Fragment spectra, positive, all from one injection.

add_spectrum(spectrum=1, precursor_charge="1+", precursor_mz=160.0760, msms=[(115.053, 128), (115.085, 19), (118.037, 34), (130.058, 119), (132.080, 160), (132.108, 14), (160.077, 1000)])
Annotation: C10H10NO+; most likely C10H9NO as [M+H]+. No structure assigned. tR 0.3 min.
Peak formulas, by exact mass: 160.077 C10H10NO+ (precursor) | 132.080 C9H10N+ (loss of CO) | 115.053 C9H7+ (loss of CH3NO)
Structure candidates for C10H11NO2 [M+H-H2O]+, most likely first: 0.15 5-Hydroxytryptophol, OCCc1c[nH]c2ccc(O)cc12 | 0.85 other

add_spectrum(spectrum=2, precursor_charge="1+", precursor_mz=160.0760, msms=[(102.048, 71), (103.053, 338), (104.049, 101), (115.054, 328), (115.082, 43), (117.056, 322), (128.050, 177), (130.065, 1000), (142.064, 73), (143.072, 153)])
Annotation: C10H10NO+; most likely C10H9NO as [M+H]+. No structure assigned. tR 0.4 min.
Peak formulas, by exact mass: 143.072 C10H9N+• | 142.064 C10H8N+ (loss of H2O) | 130.065 C9H8N+ (loss of CH2O) | 128.050 C9H6N+ (loss of CH4O) | 115.054 C9H7+ (loss of CH3NO) | 104.049 C7H6N+ (loss of C3H4O)

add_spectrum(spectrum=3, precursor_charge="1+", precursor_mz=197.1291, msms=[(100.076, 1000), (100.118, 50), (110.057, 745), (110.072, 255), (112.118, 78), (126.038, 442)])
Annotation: The ion is C10H17N2O2+. tR 1.3 min.
Peak formulas, by exact mass: 100.076 C5H10NO+ (loss of C5H7NO)

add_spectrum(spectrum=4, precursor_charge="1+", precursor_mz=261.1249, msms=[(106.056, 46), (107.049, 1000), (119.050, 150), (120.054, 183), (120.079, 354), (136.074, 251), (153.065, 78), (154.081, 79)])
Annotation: cyclo(tyrosyl-prolyl), O=C1NC(Cc2ccc(O)cc2)C(=O)N2CCCC12 or a close isomer (C14H16N2O3, [M+H]+). tR 1.3 min.
Peak formulas, by exact mass: 153.065 C7H9N2O2+ | 119.050 C8H7O+ | 107.049 C7H7O+
Structure candidates for C14H16N2O3 [M+H]+, most likely first: 0.90 cyclo(tyrosyl-prolyl), O=C1NC(Cc2ccc(O)cc2)C(=O)N2CCCC12 | 0.10 other

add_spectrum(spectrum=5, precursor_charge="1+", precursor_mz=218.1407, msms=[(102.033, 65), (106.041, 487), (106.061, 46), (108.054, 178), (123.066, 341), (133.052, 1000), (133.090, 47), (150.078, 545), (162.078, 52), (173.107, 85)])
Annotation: C11H16N5+; most likely C11H15N5 as [M+H]+. No structure assigned. tR 2.0 min.
Peak formulas, by exact mass: 162.078 C7H8N5+ (loss of C4H8) | 150.078 C6H8N5+ (loss of C5H8) | 133.052 C6H5N4+ (loss of C5H11N) | 123.066 C5H7N4+ (loss of C6H9N) | 108.054 C5H6N3+ | 106.041 C5H4N3+ | 102.033 C7H4N+
Structure candidates for C11H15N5 [M+H]+, most likely first: 0.45 9-methyl-N-(3-methylbut-2-enyl)purin-6-amine, CC(C)=CCNc1ncnc2c1ncn2C | 0.22 CC(C)=CCNc1ncnc2c1cnn2C | 0.14 7-methyl-N-(3-methylbut-2-enyl)purin-6-amine, CC(C)=CCNc1ncnc2ncn(C)c12 | 0.19 other

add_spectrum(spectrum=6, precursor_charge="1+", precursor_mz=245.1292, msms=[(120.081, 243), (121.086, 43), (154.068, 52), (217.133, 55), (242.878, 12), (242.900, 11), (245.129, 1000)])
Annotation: cyclo(L-Phe-D-Pro), O=C1NC(Cc2ccccc2)C(=O)N2CCCC12 or a close isomer (C14H16N2O2, [M+H]+). tR 2.0 min.
Peak formulas, by exact mass: 245.129 C14H17N2O2+ (precursor) | 217.133 C13H17N2O+ (loss of CO) | 120.081 C8H10N+
Structure candidates for C14H16N2O2 [M+H]+, most likely first: 0.91 cyclo(L-Phe-D-Pro), O=C1NC(Cc2ccccc2)C(=O)N2CCCC12 | 0.09 other

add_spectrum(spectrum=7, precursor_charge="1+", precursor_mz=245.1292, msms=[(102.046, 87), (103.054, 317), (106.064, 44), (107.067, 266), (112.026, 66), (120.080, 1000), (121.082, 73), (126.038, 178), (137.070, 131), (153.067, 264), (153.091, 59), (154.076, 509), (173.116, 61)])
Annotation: The ion is C14H17N2O2+. tR 2.0 min.
Peak formulas, by exact mass: 154.076 C12H10+• | 153.091 C9H13O2+ (loss of C5H4N2) | 153.067 C7H9N2O2+ (loss of C7H8) | 137.070 C7H9N2O+ | 120.080 C8H10N+ | 106.064 C7H8N+ | 103.054 C8H7+

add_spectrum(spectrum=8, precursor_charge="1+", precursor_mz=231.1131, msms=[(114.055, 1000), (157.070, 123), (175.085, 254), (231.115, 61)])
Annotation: C13H15N2O2+; most likely C13H14N2O2 as [M+H]+. No structure assigned. tR 2.3 min.
Peak formulas, by exact mass: 231.115 C13H15N2O2+ (precursor) | 175.085 C10H11N2O+ (loss of C3H4O) | 114.055 C5H8NO2+
Structure candidates for C13H14N2O2 [M+H]+, most likely first: 0.48 N-[2-(1H-indol-3-yl)-2-oxoethyl]propanamide, CCC(=O)NCC(=O)c1c[nH]c2ccccc12 | 0.52 other

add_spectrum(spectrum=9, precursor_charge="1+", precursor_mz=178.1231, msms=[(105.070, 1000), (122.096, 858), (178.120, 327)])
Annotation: C11H16NO+; most likely C11H15NO as [M+H]+. No structure assigned. tR 2.5 min.
Peak formulas, by exact mass: 122.096 C8H12N+ (loss of C3H4O) | 105.070 C8H9+ (loss of C3H7NO)
Structure candidates for C11H15NO [M+H]+, most likely first: 0.12 N-Phenethylpropionamide, CCC(=O)NCCc1ccccc1 | 0.88 other

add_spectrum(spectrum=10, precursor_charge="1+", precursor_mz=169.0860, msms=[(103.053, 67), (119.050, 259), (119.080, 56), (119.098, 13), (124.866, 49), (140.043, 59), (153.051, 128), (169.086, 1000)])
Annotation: C9H13O3+; most likely C9H12O3 as [M+H]+. No structure assigned. tR 2.6 min.
Peak formulas, by exact mass: 169.086 C9H13O3+ (precursor) | 119.050 C8H7O+ (loss of CH6O2) | 103.053 C8H7+ (loss of CH6O3)
Structure candidates for C9H12O3 [M+H]+, most likely first: 0.08 1-methoxybicyclo[2.2.1]hept-5-ene-2-carboxylic acid, COC12C=CC(CC1C(=O)O)C2 | 0.05 1-(furan-3-yl)-3-methoxycyclobutan-1-ol, COC1CC(O)(c2ccoc2)C1 | 0.04 (1-hydroperoxy-1-methoxyethyl)benzene, COC(C)(OO)c1ccccc1 | 0.83 other

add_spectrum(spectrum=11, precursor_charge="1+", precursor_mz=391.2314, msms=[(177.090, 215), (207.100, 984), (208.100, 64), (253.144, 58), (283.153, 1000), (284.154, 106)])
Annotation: C15H30N6O6, seen as [M+H]+. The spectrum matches Hexa(methoxymethyl)melamine, COCN(COC)c1nc(N(COC)COC)nc(N(COC)COC)n1 (MSI level 2). No standard was run, so an isomer is possible. tR 2.7 min.
Peak formulas, by exact mass: 283.153 C13H21N3O4+• | 177.090 C11H13O2+

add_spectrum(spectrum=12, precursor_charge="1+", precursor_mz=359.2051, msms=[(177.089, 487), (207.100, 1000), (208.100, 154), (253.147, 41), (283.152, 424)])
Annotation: The ion is C14H27N6O5+. tR 2.8 min.
Peak formulas, by exact mass: 207.100 C10H13N3O2+• | 177.089 C7H9N6+
Structure candidates for C14H28N6O6 [M+H-H2O]+, most likely first: 0.30 COCN(CO)c1nc(N(COC)COC)nc(N(COC)COC)n1 | 0.70 other

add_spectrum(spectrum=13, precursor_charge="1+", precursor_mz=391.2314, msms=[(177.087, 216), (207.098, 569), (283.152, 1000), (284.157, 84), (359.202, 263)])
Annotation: [M+H]+ of C15H30N6O6: Hexa(methoxymethyl)melamine, COCN(COC)c1nc(N(COC)COC)nc(N(COC)COC)n1. Class: Organonitrogen compounds. tR 2.8 min.
Peak formulas, by exact mass: 359.202 C14H27N6O5+ (loss of CH4O) | 283.152 C13H21N3O4+•
Structure candidates for C15H30N6O6 [M+H]+, most likely first: 0.95 Hexa(methoxymethyl)melamine, COCN(COC)c1nc(N(COC)COC)nc(N(COC)COC)n1 | 0.05 other

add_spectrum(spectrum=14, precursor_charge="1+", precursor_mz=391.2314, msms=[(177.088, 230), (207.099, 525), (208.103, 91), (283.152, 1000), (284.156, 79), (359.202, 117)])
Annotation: Hexa(methoxymethyl)melamine, C15H30N6O6, [M+H]+, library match (level 2). SMILES COCN(COC)c1nc(N(COC)COC)nc(N(COC)COC)n1 Isomers are not excluded. tR 2.8 min.
Peak formulas, by exact mass: 359.202 C14H27N6O5+ (loss of CH4O) | 283.152 C13H21N3O4+•

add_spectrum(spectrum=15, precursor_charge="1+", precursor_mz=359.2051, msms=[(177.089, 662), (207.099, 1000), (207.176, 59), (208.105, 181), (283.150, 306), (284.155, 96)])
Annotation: The ion is C14H27N6O5+. Class: Organonitrogen compounds. tR 2.8 min.
Peak formulas, by exact mass: 283.150 C11H19N6O3+ (loss of C3H8O2) | 207.099 C10H13N3O2+•
Structure candidates for C14H28N6O6 [M+H-H2O]+, most likely first: 0.30 COCN(CO)c1nc(N(COC)COC)nc(N(COC)COC)n1 | 0.70 other

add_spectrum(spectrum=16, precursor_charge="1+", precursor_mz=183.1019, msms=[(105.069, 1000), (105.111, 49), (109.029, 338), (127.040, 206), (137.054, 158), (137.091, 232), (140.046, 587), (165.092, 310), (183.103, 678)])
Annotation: C10H15O3+; most likely C10H14O3 as [M+H]+. No structure assigned. tR 3.1 min.
Peak formulas, by exact mass: 183.103 C10H15O3+ (precursor) | 165.092 C10H13O2+ (loss of H2O) | 140.046 C7H8O3+• | 127.040 C6H7O3+ (loss of C4H8) | 109.029 C6H5O2+ (loss of C4H10O) | 105.069 C8H9+ (loss of C2H6O3)
Structure candidates for C10H14O3 [M+H]+, most likely first: 0.07 CCCCc1cc(OC)cc(=O)o1 (in silico) | 0.06 COc1cc(CC(C)C)oc(=O)c1 (in silico) | 0.87 other

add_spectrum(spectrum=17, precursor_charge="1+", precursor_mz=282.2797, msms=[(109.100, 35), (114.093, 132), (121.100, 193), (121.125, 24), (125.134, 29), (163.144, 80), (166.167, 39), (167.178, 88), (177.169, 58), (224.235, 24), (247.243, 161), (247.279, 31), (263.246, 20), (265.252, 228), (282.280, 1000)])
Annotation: The ion is C18H36NO+. tR 5.2 min.
Peak formulas, by exact mass: 282.280 C18H36NO+ (precursor) | 265.252 C18H33O+ (loss of NH3) | 247.243 C18H31+ (loss of H2O + NH3) | 224.235 C15H30N+ (loss of C3H6O) | 167.178 C12H23+ | 121.100 C9H13+ | 109.100 C8H13+

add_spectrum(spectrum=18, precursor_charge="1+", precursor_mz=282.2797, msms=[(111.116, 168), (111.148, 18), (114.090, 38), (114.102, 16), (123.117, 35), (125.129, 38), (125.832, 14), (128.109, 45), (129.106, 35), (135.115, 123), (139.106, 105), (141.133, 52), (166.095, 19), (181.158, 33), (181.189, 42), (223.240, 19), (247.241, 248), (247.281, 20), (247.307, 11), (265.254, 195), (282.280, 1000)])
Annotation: The ion is C18H36NO+. tR 5.3 min.
Peak formulas, by exact mass: 282.280 C18H36NO+ (precursor) | 265.254 C18H33O+ (loss of NH3) | 247.241 C18H31+ (loss of H2O + NH3) | 223.240 C16H31+ (loss of C2H5NO) | 181.158 C12H21O+ | 123.117 C9H15+ | 111.116 C8H15+

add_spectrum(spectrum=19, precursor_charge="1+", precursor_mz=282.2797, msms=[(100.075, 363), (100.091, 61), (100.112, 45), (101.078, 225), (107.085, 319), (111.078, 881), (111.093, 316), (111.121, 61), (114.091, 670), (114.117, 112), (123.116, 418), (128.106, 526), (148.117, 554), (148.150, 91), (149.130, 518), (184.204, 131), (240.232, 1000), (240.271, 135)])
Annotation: The ion is C18H36NO+. tR 5.3 min.
Peak formulas, by exact mass: 240.232 C15H30NO+ (loss of C3H6) | 128.106 C7H14NO+ | 123.116 C9H15+ | 114.091 C6H12NO+ | 107.085 C8H11+ | 100.112 C6H14N+ | 100.075 C5H10NO+

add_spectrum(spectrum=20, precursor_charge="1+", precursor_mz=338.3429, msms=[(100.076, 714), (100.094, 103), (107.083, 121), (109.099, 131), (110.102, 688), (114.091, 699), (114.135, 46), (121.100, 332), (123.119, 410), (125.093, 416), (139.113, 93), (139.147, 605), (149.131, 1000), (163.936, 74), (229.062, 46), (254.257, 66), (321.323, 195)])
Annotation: The ion is C22H44NO+. tR 6.2 min.
Peak formulas, by exact mass: 149.131 C11H17+ | 139.147 C10H19+ | 121.100 C9H13+ | 114.091 C6H12NO+ | 100.076 C5H10NO+

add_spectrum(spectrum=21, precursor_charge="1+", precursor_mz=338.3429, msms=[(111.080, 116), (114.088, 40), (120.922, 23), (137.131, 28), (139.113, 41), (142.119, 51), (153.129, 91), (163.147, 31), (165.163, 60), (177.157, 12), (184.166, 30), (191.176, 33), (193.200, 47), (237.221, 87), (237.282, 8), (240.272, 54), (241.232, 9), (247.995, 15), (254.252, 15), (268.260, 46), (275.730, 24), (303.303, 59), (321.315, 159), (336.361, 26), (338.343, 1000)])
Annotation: The ion is C22H44NO+. tR 6.2 min.
Peak formulas, by exact mass: 338.343 C22H44NO+ (precursor) | 321.315 C22H41O+ (loss of NH3) | 303.303 C22H39+ (loss of H2O + NH3) | 237.221 C16H29O+ | 165.163 C12H21+ | 163.147 C12H19+ | 137.131 C10H17+ | 111.080 C7H11O+

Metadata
Species: Salinispora goodfellowii
Mass spectrometer: 6520 Quadrupole Time-of-Flight LC/MS
Run details: setting: isolation site: Madeira Islands; extract: ethyl acetate; strain: CNY_666; time: day 7; medium: A1 medium
Dataset: Salinispora chemotyping project
MassIVE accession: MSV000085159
